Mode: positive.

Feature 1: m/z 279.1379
  (81.070 8%) "C6H9+"
  (107.049 12%) "C7H7O+"
  (109.065 4%) "C7H9O+"
  (131.049 8%) "C9H7O+"
  (132.057 6%) "C9H8O+•"
  (133.065 6%) "C9H9O+"
  (135.080 5%) "C9H11O+"
  (197.060 5%) "C13H9O2+ (C6H10 lost)"
  (199.075 15%) "C13H11O2+ (C6H8 lost)"
  (211.075 35%) "C14H11O2+ (C5H8 lost)"
  (212.079 6%)
  (223.075 25%) "C15H11O2+ (C4H8 lost)"
  (224.079 4%)
  (225.091 43%) "C15H13O2+ (C4H6 lost)"
  (226.094 9%)
  (233.097 5%) "C17H13O+ (C2H6O lost)"
  (237.091 38%) "C16H13O2+ (C3H6 lost)"
  (238.095 11%)
  (251.106 14%) "C17H15O2+ (C2H4 lost)"
  (261.127 17%) "C19H17O+ (H2O lost)"
  (262.135 4%)
  (279.138 100%) "C19H19O2+ (precursor)"
Best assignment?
Composition C19H19O2+; not identified further. Estimated probability 1.00. tR 3.0 min.

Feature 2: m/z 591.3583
  (87.045 14%) "C4H7O2+"
  (89.060 100%) "C4H9O2+"
  (90.063 4%)
  (99.044 3%)
  (103.039 2%)
  (123.044 4%)
  (131.070 4%) "C6H11O3+"
  (133.086 56%)
  (134.089 4%)
  (139.039 5%)
  (151.039 5%)
  (175.096 2%) "C8H15O4+"
  (177.112 14%)
  (289.070 3%)
  (291.087 2%)
  (303.086 6%)
What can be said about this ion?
C26H54O14, [M+H]+: HO-PEG13-OH or an isomer (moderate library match). OCCOCCOCCOCCOCCOCCOCCOCCOCCOCCOCCOCCOCCO. tR 2.6 min.

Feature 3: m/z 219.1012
  (89.060 5%)
  (95.050 3%)
  (105.034 100%) "C7H5O+"
  (106.037 4%)
  (129.070 6%) "C10H9+ (C3H6O3 lost)"
  (131.086 12%) "C10H11+ (C3H4O3 lost)"
  (141.070 7%) "C11H9+ (C2H6O3 lost)"
  (157.065 7%) "C11H9O+ (C2H6O2 lost)"
  (158.073 3%)
  (159.081 14%) "C11H11O+ (C2H4O2 lost)"
  (169.065 5%) "C12H9O+ (CH6O2 lost)"
  (174.068 20%) "C11H10O2+•"
  (174.091 13%)
  (175.075 7%) "C11H11O2+ (C2H4O lost)"
  (177.091 13%) "C11H13O2+ (C2H2O lost)"
  (186.068 5%)
  (189.091 49%) "C12H13O2+ (CH2O lost)"
  (190.094 8%)
  (191.107 4%) "C12H15O2+ (CO lost)"
  (201.091 19%) "C13H13O2+ (H2O lost)"
  (203.107 4%)
  (219.102 58%) "C13H15O3+ (precursor)"
Best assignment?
Composition C13H15O3+; not identified further. Estimated probability 0.92. tR 2.6 min.

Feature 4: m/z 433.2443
  (79.055 5%) "C6H7+"
  (81.070 5%) "C6H9+"
  (83.086 13%) "C6H11+"
  (97.102 54%) "C7H13+"
  (98.105 4%)
  (107.086 16%) "C8H11+"
  (125.096 85%) "C8H13O+"
  (126.099 9%)
  (135.080 8%) "C9H11O+"
  (143.107 6%) "C8H15O2+"
  (153.091 8%) "C9H13O2+"
  (171.101 17%) "C9H15O3+"
  (189.112 90%) "C9H17O4+"
  (190.115 11%)
  (227.128 100%) "C12H19O4+"
  (228.131 16%)
  (245.138 99%) "C12H21O5+"
  (246.141 16%)
  (397.222 16%) "C21H33O7+ (2 H2O lost)"
  (398.225 5%)
  (415.232 31%) "C21H35O8+ (H2O lost)"
  (416.236 9%)
What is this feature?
Tentative composition C21H37O9+. tR 4.0 min.

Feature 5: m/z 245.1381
  (79.055 8%) "C6H7+"
  (81.070 8%) "C6H9+"
  (83.050 3%)
  (83.086 21%) "C6H11+"
  (86.097 6%)
  (93.070 6%) "C7H9+"
  (97.102 79%) "C7H13+"
  (98.105 7%)
  (107.086 22%) "C8H11+"
  (109.102 6%) "C8H13+"
  (111.081 4%)
  (125.096 100%) "C8H13O+"
  (126.100 11%)
  (135.080 10%) "C9H11O+"
  (143.107 7%) "C8H15O2+"
  (153.091 8%) "C9H13O2+ (C3H8O3 lost)"
  (171.101 17%) "C9H15O3+ (C3H6O2 lost)"
  (189.112 91%) "C9H17O4+ (C3H4O lost)"
  (190.116 12%)
  (227.128 22%) "C12H19O4+ (H2O lost)"
  (228.131 4%)
  (245.138 80%) "C12H21O5+ (precursor)"
Which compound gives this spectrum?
Composition C12H21O5+; not identified further. Estimated probability 0.99. tR 2.6 min.

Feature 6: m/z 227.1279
  (76.040 3%)
  (79.055 6%) "C6H7+"
  (81.070 6%) "C6H9+"
  (83.086 7%) "C6H11+"
  (93.070 5%) "C7H9+"
  (97.102 30%) "C7H13+"
  (98.105 3%)
  (99.045 2%) "C5H7O2+"
  (107.086 12%) "C8H11+"
  (109.102 9%) "C8H13+"
  (123.081 2%) "C8H11O+"
  (125.096 42%) "C8H13O+"
  (126.100 4%)
  (135.081 5%) "C9H11O+ (C3H8O3 lost)"
  (135.117 2%) "C10H15+ (C2H4O4 lost)"
  (143.107 2%) "C8H15O2+ (C4H4O2 lost)"
  (151.112 2%) "C10H15O+ (C2H4O3 lost)"
  (153.091 4%) "C9H13O2+ (C3H6O2 lost)"
  (171.101 7%) "C9H15O3+ (C3H4O lost)"
  (189.112 26%) "C9H17O4+ (C3H2 lost)"
  (190.115 3%)
  (227.128 100%) "C12H19O4+ (precursor)"
What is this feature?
Composition C12H19O4+; not identified further. Estimated probability 1.00. tR 2.7 min.

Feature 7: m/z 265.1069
  (99.044 3%)
  (115.054 3%)
  (117.070 14%) "C9H9+"
  (145.065 43%) "C10H9O+"
  (146.068 5%)
  (147.080 2%)
  (155.060 3%)
  (173.060 100%) "C11H9O2+ (C3H8O3 lost)"
  (174.063 15%)
  (175.076 2%)
  (187.075 4%)
  (190.062 25%) "C11H10O3+•"
  (191.066 4%)
  (203.070 16%) "C12H11O3+ (C2H6O2 lost)"
  (204.074 3%)
  (205.086 76%) "C12H13O3+ (C2H4O2 lost)"
  (206.089 13%)
  (209.117 13%) "C12H17O3+ (C2O2 lost)"
  (217.086 54%) "C13H13O3+ (CH4O2 lost)"
  (218.089 9%)
  (235.096 7%) "C13H15O4+ (CH2O lost)"
  (249.148 3%)
Which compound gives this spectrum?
Composition C14H17O5+; not identified further. Estimated probability 1.00. tR 2.7 min.

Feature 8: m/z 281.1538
  (93.070 2%)
  (95.050 2%)
  (99.044 4%) "C5H7O2+"
  (105.070 2%)
  (107.049 100%) "C7H7O+"
  (108.053 9%)
  (121.065 7%) "C8H9O+"
  (133.065 57%) "C9H9O+"
  (134.068 6%)
  (145.065 4%) "C10H9O+"
  (147.080 33%) "C10H11O+"
  (148.084 4%)
  (159.080 2%)
  (159.117 2%)
  (161.096 15%) "C11H13O+"
  (162.099 2%)
  (165.091 2%)
  (173.096 2%)
  (187.112 35%) "C13H15O+ (C6H6O lost)"
  (188.115 6%)
  (281.153 10%) "C19H21O2+ (precursor)"
What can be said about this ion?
Composition C19H21O2+; not identified further. Estimated probability 0.98. tR 2.8 min.

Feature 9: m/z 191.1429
  (79.055 2%)
  (81.070 3%)
  (93.070 2%)
  (105.070 6%) "C8H9+ (C5H10O lost)"
  (107.049 3%)
  (107.086 13%) "C8H11+ (C5H8O lost)"
  (109.101 6%) "C8H13+ (C5H6O lost)"
  (119.086 3%)
  (121.101 9%) "C9H13+ (C4H6O lost)"
  (131.086 3%)
  (133.065 4%)
  (133.101 100%)
  (134.104 13%)
  (135.080 4%)
  (135.117 3%)
  (137.096 18%) "C9H13O+ (C4H6 lost)"
  (145.101 2%)
  (147.117 2%)
  (149.132 12%) "C11H17+ (C2H2O lost)"
  (161.060 6%)
  (173.132 9%) "C13H17+ (H2O lost)"
  (191.143 14%) "C13H19O+ (precursor)"
Identity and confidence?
Composition C13H19O+; not identified further. Estimated probability 1.00. tR 2.6 min.

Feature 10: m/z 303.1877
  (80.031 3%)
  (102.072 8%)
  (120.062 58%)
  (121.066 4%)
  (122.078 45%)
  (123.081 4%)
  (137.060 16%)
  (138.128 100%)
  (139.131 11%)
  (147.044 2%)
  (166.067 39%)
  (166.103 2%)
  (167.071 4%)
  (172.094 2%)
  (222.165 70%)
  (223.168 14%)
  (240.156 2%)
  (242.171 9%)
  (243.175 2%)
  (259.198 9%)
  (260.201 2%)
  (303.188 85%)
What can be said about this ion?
No confident match or formula. tR 3.5 min.

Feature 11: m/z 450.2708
  (79.055 3%)
  (81.070 3%)
  (83.086 7%) "C6H11+"
  (93.070 3%)
  (97.102 30%) "C7H13+"
  (107.086 9%) "C8H11+"
  (125.096 52%) "C8H13O+"
  (126.099 5%)
  (135.080 5%) "C9H11O+"
  (143.107 3%)
  (153.091 5%) "C9H13O2+"
  (171.101 15%) "C9H15O3+"
  (189.112 62%) "C9H17O4+"
  (190.115 7%)
  (227.128 80%) "C12H19O4+"
  (228.131 12%)
  (245.138 100%) "C12H21O5+"
  (246.141 15%)
  (397.222 15%) "C21H33O7+ (2 H2O + NH3 lost)"
  (398.225 4%)
  (415.232 31%) "C21H35O8+ (H2O + NH3 lost)"
  (416.235 9%)
What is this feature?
Tentative composition C21H40NO9+. tR 4.0 min.

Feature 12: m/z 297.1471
  (81.070 6%) "C6H9+"
  (107.049 23%) "C7H7O+"
  (109.065 6%) "C7H9O+"
  (117.070 5%) "C9H9+"
  (123.044 6%) "C7H7O2+"
  (131.049 30%) "C9H7O+"
  (132.058 13%) "C9H8O+•"
  (133.065 16%) "C9H9O+"
  (147.081 5%) "C10H11O+"
  (161.096 10%) "C11H13O+"
  (199.075 15%) "C13H11O2+ (C6H10O lost)"
  (211.075 100%) "C14H11O2+ (C5H10O lost)"
  (212.079 18%)
  (213.092 5%) "C14H13O2+ (C5H8O lost)"
  (223.075 7%) "C15H11O2+ (C4H10O lost)"
  (225.091 40%) "C15H13O2+ (C4H8O lost)"
  (226.094 8%)
  (237.091 31%) "C16H13O2+ (C3H8O lost)"
  (238.094 7%)
  (241.086 18%) "C15H13O3+ (C4H8 lost)"
  (279.138 64%) "C19H19O2+ (H2O lost)"
  (280.141 17%)
Which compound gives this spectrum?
Likely formula C19H20O3 ([M+H]+, ion C19H21O3+). Estimated probability 0.98. tR 3.1 min.
Structure candidates for C19H20O3 [M+H]+, most likely first: Acerogenin L, O=C1CCCCc2ccc(cc2)Oc2cc(ccc2O)CC1 (0.06); Oc1ccc2cc1Oc1ccc(cc1)CCC(O)CCC=C2 (in silico) (0.04); none of these (0.90)

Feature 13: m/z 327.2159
  (81.071 35%) "C6H9+"
  (83.050 42%) "C5H7O+"
  (85.065 30%) "C5H9O+"
  (89.060 39%)
  (93.070 67%) "C7H9+"
  (95.050 44%) "C6H7O+"
  (95.086 36%) "C7H11+"
  (97.102 29%) "C7H13+"
  (99.045 67%) "C5H7O2+"
  (99.081 37%) "C6H11O+"
  (105.070 29%) "C8H9+"
  (107.086 100%) "C8H11+"
  (109.065 68%) "C7H9O+"
  (119.086 26%) "C9H11+"
  (123.081 35%) "C8H11O+"
  (125.096 93%) "C8H13O+"
  (127.076 44%) "C7H11O2+"
  (133.086 26%)
  (133.101 29%)
  (137.060 44%) "C8H9O2+"
  (143.107 42%) "C8H15O2+"
  (163.075 26%) "C10H11O2+"
Identity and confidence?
Likely formula C18H30O5 ([M+H]+, ion C18H31O5+). Estimated probability 0.94. tR 3.0 min.

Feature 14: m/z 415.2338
  (79.055 7%) "C6H7+"
  (81.070 7%) "C6H9+"
  (83.086 21%) "C6H11+"
  (93.070 4%) "C7H9+"
  (97.102 80%) "C7H13+"
  (98.105 7%)
  (107.086 21%) "C8H11+"
  (111.081 3%)
  (125.096 100%) "C8H13O+"
  (126.099 9%)
  (135.080 9%) "C9H11O+"
  (143.107 6%) "C8H15O2+"
  (153.091 8%) "C9H13O2+"
  (167.070 4%)
  (171.101 14%) "C9H15O3+"
  (189.112 76%) "C9H17O4+"
  (190.115 8%)
  (227.128 40%) "C12H19O4+"
  (228.131 7%)
  (245.138 3%)
  (397.222 9%) "C21H33O7+ (H2O lost)"
  (415.232 45%) "C21H35O8+ (precursor)"
What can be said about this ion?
Composition C21H35O8+; not identified further. Estimated probability 0.94. tR 4.0 min.

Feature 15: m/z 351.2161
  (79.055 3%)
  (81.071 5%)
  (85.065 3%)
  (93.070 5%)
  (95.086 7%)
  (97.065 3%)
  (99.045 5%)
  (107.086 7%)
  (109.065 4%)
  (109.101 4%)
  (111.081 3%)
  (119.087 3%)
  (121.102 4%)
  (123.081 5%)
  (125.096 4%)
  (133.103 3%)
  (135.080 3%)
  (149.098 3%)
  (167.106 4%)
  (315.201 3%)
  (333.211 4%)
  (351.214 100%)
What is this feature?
Not annotated. tR 4.1 min.

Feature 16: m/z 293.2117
  (81.070 25%) "C6H9+"
  (93.070 23%) "C7H9+"
  (95.050 44%) "C6H7O+"
  (95.086 30%) "C7H11+"
  (99.044 18%) "C5H7O2+"
  (99.081 23%) "C6H11O+"
  (105.070 17%) "C8H9+"
  (107.086 26%) "C8H11+"
  (109.065 17%) "C7H9O+"
  (109.102 18%) "C8H13+"
  (119.086 18%) "C9H11+"
  (121.101 18%) "C9H13+"
  (123.081 19%) "C8H11O+"
  (133.101 19%)
  (149.096 29%) "C10H13O+"
  (151.112 43%) "C10H15O+"
  (163.112 23%) "C11H15O+"
  (209.117 24%) "C12H17O3+ (C6H12 lost)"
  (223.133 17%) "C13H19O3+ (C5H10 lost)"
  (275.205 27%)
  (277.220 18%)
  (293.211 100%) "C18H29O3+ (precursor)"
Best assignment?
Composition C18H29O3+; not identified further. Estimated probability 1.00. tR 4.1 min.

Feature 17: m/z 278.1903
  (84.081 8%) "C5H10N+"
  (91.055 35%) "C7H7+ benzyl/tropylium"
  (92.058 3%)
  (105.070 28%) "C8H9+"
  (106.073 3%)
  (117.070 27%) "C9H9+"
  (118.073 3%)
  (129.070 3%) "C10H9+"
  (155.085 8%) "C12H11+"
  (156.089 1%)
  (178.078 3%)
  (179.085 4%) "C14H11+ (C6H13N lost)"
  (191.085 15%) "C15H11+ (C5H13N lost)"
  (192.089 3%)
  (193.101 2%) "C15H13+ (C5H11N lost)"
  (204.093 2%)
  (205.101 7%) "C16H13+ (*C=C1c2ccccc2CCc2ccccc21)"
  (218.109 7%) "C17H14+•"
  (219.113 1%)
  (233.132 43%) "C18H17+ (C2H7N lost)"
  (234.136 10%)
  (278.190 100%) "C20H24N+ (precursor)"
Best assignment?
Putatively Amitriptyline (C20H23N, [M+H]+): CN(C)CCC=C1c2ccccc2CCc2ccccc21. Compound class: Benzenoids / Dibenzocycloheptenes. tR 3.9 min.

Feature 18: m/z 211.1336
  (79.055 21%) "C6H7+"
  (81.034 100%) "C5H5O+"
  (81.070 32%) "C6H9+"
  (83.050 35%) "C5H7O+"
  (83.086 50%) "C6H11+"
  (91.055 28%) "C7H7+"
  (93.070 23%) "C7H9+"
  (95.050 46%) "C6H7O+"
  (95.086 19%) "C7H11+"
  (99.044 19%) "C5H7O2+"
  (105.070 23%) "C8H9+"
  (107.086 18%) "C8H11+"
  (111.081 23%) "C7H11O+"
  (119.086 28%) "C9H11+ (C3H8O3 lost)"
  (131.086 15%) "C10H11+ (C2H8O3 lost)"
  (133.101 28%)
  (147.117 25%) "C11H15+ (CH2O2 + H2O lost)"
  (149.060 20%) "C9H9O2+ (C3H10O lost)"
  (157.101 32%) "C12H13+ (3 H2O lost)"
  (175.112 40%) "C12H15O+ (2 H2O lost)"
  (193.122 77%) "C12H17O2+ (H2O lost)"
  (211.132 38%) "C12H19O3+ (precursor)"
What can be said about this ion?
Likely formula C12H18O3 ([M+H]+, ion C12H19O3+). Estimated probability 0.89. tR 4.1 min.
Structure candidates for C12H18O3 [M+H]+, most likely first: 2-furan-octanoic acid, O=C(O)CCCCCCCc1ccco1 (0.11); none of these (0.89)

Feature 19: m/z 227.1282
  (79.055 9%) "C6H7+"
  (81.070 8%) "C6H9+"
  (83.086 9%) "C6H11+"
  (93.070 5%) "C7H9+"
  (95.086 6%) "C7H11+"
  (97.102 33%) "C7H13+"
  (98.105 3%)
  (107.086 14%) "C8H11+"
  (109.102 17%) "C8H13+"
  (121.101 3%) "C9H13+"
  (123.081 4%) "C8H11O+"
  (125.096 44%) "C8H13O+"
  (126.100 5%)
  (135.080 6%) "C9H11O+ (C3H8O3 lost)"
  (151.111 3%) "C10H15O+ (C2H4O3 lost)"
  (153.091 4%) "C9H13O2+ (C3H6O2 lost)"
  (167.070 5%) "C9H11O3+ (C3H8O lost)"
  (171.102 6%) "C9H15O3+ (C3H4O lost)"
  (189.112 26%) "C9H17O4+ (C3H2 lost)"
  (209.117 4%) "C12H17O3+ (H2O lost)"
  (209.153 3%)
  (227.128 100%) "C12H19O4+ (precursor)"
Best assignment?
Composition C12H19O4+; not identified further. May be an in-source fragment. Estimated probability 1.00. tR 4.0 min.

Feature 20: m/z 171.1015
  (79.055 17%) "C6H7+ (C3H8O3 lost)"
  (81.070 17%) "C6H9+ (C3H6O3 lost)"
  (83.050 5%) "C5H7O+ (C4H8O2 lost)"
  (83.086 54%) "C6H11+ (C3H4O3 lost)"
  (84.089 4%)
  (93.070 5%) "C7H9+ (C2H6O3 lost)"
  (97.102 100%) "C7H13+ (C2H2O3 lost)"
  (98.105 9%)
  (101.096 3%)
  (107.086 24%) "C8H11+ (CH2O2 + H2O lost)"
  (108.089 2%)
  (111.081 3%)
  (125.096 31%) "C8H13O+ (CH2O2 lost)"
  (126.100 4%)
  (135.080 3%)
Identity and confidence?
Composition C9H15O3+; not identified further. Estimated probability 1.00. tR 2.8 min.

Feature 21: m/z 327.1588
  (89.060 5%)
  (103.055 6%) "C8H7+"
  (105.070 3%)
  (121.065 7%) "C8H9O+"
  (131.049 14%) "C9H7O+"
  (133.065 40%) "C9H9O+"
  (134.068 4%)
  (135.080 9%) "C9H11O+"
  (137.060 100%) "C8H9O2+"
  (138.063 11%)
  (145.065 8%) "C10H9O+"
  (151.075 16%) "C9H11O2+"
  (157.065 3%)
  (163.075 74%) "C10H11O2+"
  (164.079 10%)
  (175.075 4%)
  (189.091 3%)
  (235.112 3%)
  (263.106 6%) "C18H15O2+ (C2H8O2 lost)"
  (295.133 13%) "C19H19O3+ (CH4O lost)"
  (296.136 4%)
  (327.158 11%) "C20H23O4+ (precursor)"
Best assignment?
Composition C20H23O4+; not identified further. Estimated probability 1.00. tR 2.7 min.

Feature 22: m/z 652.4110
  (87.045 14%) "C4H7O2+"
  (89.060 100%) "C4H9O2+"
  (90.063 5%)
  (131.070 4%) "C6H11O3+"
  (133.086 62%)
  (134.089 5%)
  (175.096 3%) "C8H15O4+"
  (177.112 18%)
  (221.138 4%) "C10H21O5+"
  (635.385 4%) "C28H59O15+ (NH3 lost)"
Identity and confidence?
C28H58O15, [M+NH4]+: HO-PEG14-OH or an isomer (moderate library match). OCCOCCOCCOCCOCCOCCOCCOCCOCCOCCOCCOCCOCCOCCO. tR 2.6 min.

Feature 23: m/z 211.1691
  (81.070 14%) "C6H9+"
  (83.050 10%) "C5H7O+"
  (93.070 8%) "C7H9+"
  (95.086 31%) "C7H11+"
  (107.086 21%) "C8H11+"
  (109.065 12%) "C7H9O+"
  (109.101 100%) "C8H13+"
  (110.105 10%)
  (119.086 25%)
  (121.101 13%) "C9H13+ (C4H10O2 lost)"
  (123.081 14%) "C8H11O+ (C5H12O lost)"
  (123.117 9%) "C9H15+ (C4H8O2 lost)"
  (133.101 22%)
  (135.117 85%) "C10H15+ (C3H8O2 lost)"
  (136.120 12%)
  (137.096 20%) "C9H13O+ (C4H10O lost)"
  (149.132 8%) "C11H17+ (C2H6O2 lost)"
  (151.112 11%) "C10H15O+ (C3H8O lost)"
  (151.148 14%) "C11H19+ (C2H4O2 lost)"
  (167.070 26%)
  (175.148 30%) "C13H19+ (2 H2O lost)"
  (193.159 24%) "C13H21O+ (H2O lost)"
Identity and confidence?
Composition C13H23O2+; not identified further. Estimated probability 1.00. tR 2.8 min.

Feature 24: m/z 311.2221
  (81.070 50%) "C6H9+"
  (93.070 45%) "C7H9+"
  (95.086 64%) "C7H11+"
  (99.081 67%) "C6H11O+"
  (107.086 49%) "C8H11+"
  (109.102 53%) "C8H13+"
  (119.086 36%) "C9H11+"
  (121.101 38%) "C9H13+"
  (125.096 35%) "C8H13O+"
  (127.112 30%) "C8H15O+"
  (133.101 47%)
  (135.117 30%) "C10H15+"
  (141.091 32%) "C8H13O2+"
  (149.096 37%) "C10H13O+"
  (151.112 43%) "C10H15O+"
  (155.107 37%) "C9H15O2+"
  (177.127 39%) "C12H17O+"
  (179.107 41%) "C11H15O2+"
  (275.200 91%) "C18H27O2+ (2 H2O lost)"
  (293.210 100%) "C18H29O3+ (H2O lost)"
  (295.226 41%)
  (311.225 32%) "C18H31O4+ (precursor)"
Annotation?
Composition C18H31O4+; not identified further. Estimated probability 1.00. tR 4.2 min.

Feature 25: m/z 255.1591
  (95.086 4%) "C7H11+"
  (107.086 2%)
  (109.101 16%) "C8H13+"
  (111.081 3%)
  (125.096 4%) "C8H13O+"
  (135.080 4%)
  (137.096 6%) "C9H13O+"
  (139.075 12%) "C8H11O2+"
  (149.132 11%) "C11H17+"
  (151.148 10%) "C11H19+"
  (153.091 2%)
  (167.143 8%) "C11H19O+ (C3H4O3 lost)"
  (175.148 2%)
  (191.143 4%) "C13H19O+ (CH2O2 + H2O lost)"
  (193.159 4%) "C13H21O+ (CH2O3 lost)"
  (195.138 100%) "C12H19O2+ (C2H4O2 lost)"
  (196.141 17%)
  (255.159 11%) "C14H23O4+ (precursor)"
What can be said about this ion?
Composition C14H23O4+; not identified further. Estimated probability 0.99. tR 4.2 min.

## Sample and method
Organism listed for the study: Homo sapiens
Mass spectrometer: Q Exactive
Preparation in this study: Swabs extracted in solvent and analysed by LC-MS/MS on a Q Exactive.
Material: car surface swab
Area: driver
Title: MS Group 3 through 3
